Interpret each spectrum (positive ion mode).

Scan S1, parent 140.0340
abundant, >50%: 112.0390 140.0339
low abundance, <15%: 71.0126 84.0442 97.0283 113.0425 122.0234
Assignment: Ion formula C6H6NO3+; adduct and structure open. Observed at 219 s.
Peak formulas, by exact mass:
  71.0126 = C3H3O2+ (C3H3NO lost)
  84.0442 = C4H6NO+ (C2O2 lost)
  112.0390 = C5H6NO2+ (CO lost)
  140.0339 = C6H6NO3+ (precursor)

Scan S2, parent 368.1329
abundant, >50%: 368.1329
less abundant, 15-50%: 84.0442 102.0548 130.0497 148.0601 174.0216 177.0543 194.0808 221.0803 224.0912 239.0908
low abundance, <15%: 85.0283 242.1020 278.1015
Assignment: Ion formula C17H22NO8+; adduct and structure open. Observed at 219 s.
Peak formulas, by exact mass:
  84.0442 = C4H6NO+
  85.0283 = C4H5O2+
  102.0548 = C4H8NO2+
  130.0497 = C5H8NO3+
  148.0601 = C5H10NO4+
  177.0543 = C10H9O3+
  194.0808 = C10H12NO3+
  221.0803 = C12H13O4+
  224.0912 = C11H14NO4+
  239.0908 = C12H15O5+
  242.1020 = C11H16NO5+
  278.1015 = C14H16NO5+ (C3H6O3 lost)
  368.1329 = C17H22NO8+ (precursor)

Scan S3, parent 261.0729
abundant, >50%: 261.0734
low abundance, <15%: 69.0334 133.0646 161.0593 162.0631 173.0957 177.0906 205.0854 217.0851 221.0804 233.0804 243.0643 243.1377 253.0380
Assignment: Ion formula C12H14NaO5+; adduct and structure open. This ion alone may not settle the call. Observed at 220 s.
Peak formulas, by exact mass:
  69.0334 = C4H5O+
  133.0646 = C9H9O+
  161.0593 = C10H9O2+
  177.0906 = C11H13O2+ (CHNaO3 lost)
  221.0804 = C12H13O4+ (HNaO lost)
  261.0734 = C12H14NaO5+ (precursor)

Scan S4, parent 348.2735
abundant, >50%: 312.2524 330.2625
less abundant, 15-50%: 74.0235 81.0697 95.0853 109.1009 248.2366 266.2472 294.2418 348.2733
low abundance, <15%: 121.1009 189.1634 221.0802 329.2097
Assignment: Likely formula C18H37NO5 ([M+H]+, ion C18H38NO5+). Observed at 221 s.
Peak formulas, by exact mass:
  74.0235 = C2H4NO2+
  81.0697 = C6H9+
  95.0853 = C7H11+
  109.1009 = C8H13+
  121.1009 = C9H13+
  189.1634 = C14H21+
  248.2366 = C17H30N+
  266.2472 = C17H32NO+ (CH6O4 lost)
  294.2418 = C18H32NO2+ (3 H2O lost)
  312.2524 = C18H34NO3+ (2 H2O lost)
  330.2625 = C18H36NO4+ (H2O lost)
  348.2733 = C18H38NO5+ (precursor)

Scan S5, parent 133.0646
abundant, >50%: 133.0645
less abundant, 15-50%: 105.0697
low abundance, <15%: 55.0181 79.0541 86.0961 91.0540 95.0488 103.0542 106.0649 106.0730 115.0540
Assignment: Ion formula C9H9O+; adduct and structure open. Possibly formed in the source. Observed at 221 s.
Peak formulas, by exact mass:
  79.0541 = C6H7+ (C3H2O lost)
  91.0540 = C7H7+ (C2H2O lost)
  105.0697 = C8H9+ (CO lost)
  133.0645 = C9H9O+ (precursor)

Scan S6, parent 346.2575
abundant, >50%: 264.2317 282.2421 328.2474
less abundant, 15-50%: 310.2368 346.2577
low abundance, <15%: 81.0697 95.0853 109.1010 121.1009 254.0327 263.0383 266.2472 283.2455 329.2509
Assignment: Likely formula C18H35NO5 ([M+H]+, ion C18H36NO5+). Observed at 222 s.
Peak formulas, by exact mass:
  81.0697 = C6H9+
  95.0853 = C7H11+
  109.1010 = C8H13+
  121.1009 = C9H13+
  264.2317 = C17H30NO+ (CH6O4 lost)
  266.2472 = C17H32NO+ (CH4O4 lost)
  282.2421 = C17H32NO2+ (CH2O2 + H2O lost)
  310.2368 = C18H32NO3+ (2 H2O lost)
  328.2474 = C18H34NO4+ (H2O lost)
  346.2577 = C18H36NO5+ (precursor)

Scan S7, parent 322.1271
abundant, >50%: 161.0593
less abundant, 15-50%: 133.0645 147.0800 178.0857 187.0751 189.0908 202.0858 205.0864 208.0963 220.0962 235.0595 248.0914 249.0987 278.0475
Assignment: Ion formula C16H20NO6+; adduct and structure open. Observed at 223 s.
Peak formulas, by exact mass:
  133.0645 = C9H9O+
  147.0800 = C10H11O+
  161.0593 = C10H9O2+
  178.0857 = C10H12NO2+
  187.0751 = C12H11O2+
  189.0908 = C12H13O2+
  202.0858 = C12H12NO2+
  205.0864 = C12H13O3+
  208.0963 = C11H14NO3+
  220.0962 = C12H14NO3+
  235.0595 = C12H11O5+ (C4H9NO lost)
  248.0914 = C13H14NO4+ (C3H6O2 lost)
  249.0987 = C13H15NO4+•

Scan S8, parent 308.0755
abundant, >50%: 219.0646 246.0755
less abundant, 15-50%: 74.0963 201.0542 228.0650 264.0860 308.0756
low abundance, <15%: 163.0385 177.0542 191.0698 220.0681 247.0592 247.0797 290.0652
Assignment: Likely formula C14H13NO7 ([M+H]+, ion C14H14NO7+). Observed at 223 s.
Peak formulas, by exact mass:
  163.0385 = C9H7O3+
  177.0542 = C10H9O3+
  191.0698 = C11H11O3+
  201.0542 = C12H9O3+
  219.0646 = C12H11O4+ (C2H3NO3 lost)
  228.0650 = C13H10NO3+ (CH4O4 lost)
  246.0755 = C13H12NO4+ (CH2O3 lost)
  247.0592 = C13H11O5+ (CH3NO2 lost)
  264.0860 = C13H14NO5+ (CO2 lost)
  290.0652 = C14H12NO6+ (H2O lost)
  308.0756 = C14H14NO7+ (precursor)

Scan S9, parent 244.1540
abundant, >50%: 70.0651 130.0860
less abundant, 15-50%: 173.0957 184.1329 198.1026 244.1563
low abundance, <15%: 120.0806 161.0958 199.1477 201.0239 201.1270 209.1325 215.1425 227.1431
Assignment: Ion formula C12H22NO4+; adduct and structure open. Likely class: Carboxylic acids and derivatives. Observed at 228 s.
Peak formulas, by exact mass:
  70.0651 = C4H8N+
  120.0806 = C8H10N+
  130.0860 = C6H12NO2+
  161.0958 = C11H13O+ (CH9NO3 lost)
  173.0957 = C12H13O+ (H9NO3 lost)
  184.1329 = C10H18NO2+ (C2H4O2 lost)
  244.1563 = C12H22NO4+ (precursor)

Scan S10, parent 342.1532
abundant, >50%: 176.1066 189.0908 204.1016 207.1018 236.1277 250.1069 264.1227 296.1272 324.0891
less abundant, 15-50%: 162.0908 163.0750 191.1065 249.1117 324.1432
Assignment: Likely formula C16H23NO7 ([M+H]+, ion C16H24NO7+). Observed at 230 s.
Peak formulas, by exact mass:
  162.0908 = C10H12NO+
  163.0750 = C10H11O2+
  176.1066 = C11H14NO+
  189.0908 = C12H13O2+
  191.1065 = C12H15O2+
  204.1016 = C12H14NO2+
  207.1018 = C12H15O3+
  236.1277 = C13H18NO3+
  249.1117 = C14H17O4+ (C2H7NO3 lost)
  250.1069 = C13H16NO4+ (C3H8O3 lost)
  264.1227 = C14H18NO4+ (C2H6O3 lost)
  324.1432 = C16H22NO6+ (H2O lost)

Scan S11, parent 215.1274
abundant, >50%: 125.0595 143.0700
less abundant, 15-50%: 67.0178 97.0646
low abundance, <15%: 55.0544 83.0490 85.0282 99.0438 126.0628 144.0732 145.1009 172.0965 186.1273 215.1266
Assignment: Ion formula C11H19O4+; adduct and structure open. Observed at 232 s.
Peak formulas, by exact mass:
  55.0544 = C4H7+
  67.0178 = C4H3O+
  85.0282 = C4H5O2+
  97.0646 = C6H9O+
  99.0438 = C5H7O2+
  125.0595 = C7H9O2+ (C4H10O2 lost)
  143.0700 = C7H11O3+ (C4H8O lost)
  215.1266 = C11H19O4+ (precursor)

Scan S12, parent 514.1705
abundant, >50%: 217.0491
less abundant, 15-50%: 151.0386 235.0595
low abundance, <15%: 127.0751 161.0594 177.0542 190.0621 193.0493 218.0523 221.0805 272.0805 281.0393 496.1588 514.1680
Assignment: Ion formula C26H28NO10+; adduct and structure open. Observed at 235 s.
Peak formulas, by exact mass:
  151.0386 = C8H7O3+
  161.0594 = C10H9O2+
  193.0493 = C10H9O4+
  217.0491 = C12H9O4+
  235.0595 = C12H11O5+
  496.1588 = C26H26NO9+ (H2O lost)
  514.1680 = C26H28NO10+ (precursor)

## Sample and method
Organism or sample type: Alternaria
MS platform: Q Exactive
Study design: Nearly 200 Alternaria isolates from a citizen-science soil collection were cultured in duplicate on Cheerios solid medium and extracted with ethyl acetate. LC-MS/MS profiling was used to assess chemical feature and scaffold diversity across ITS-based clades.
Material: fungal culture extract
Extract: ethyl acetate
Method: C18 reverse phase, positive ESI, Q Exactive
Time: 3 weeks
Title: Chemical and Genetic Fungal Diversity
Keywords: LCMS, ALTERNARIA
Repository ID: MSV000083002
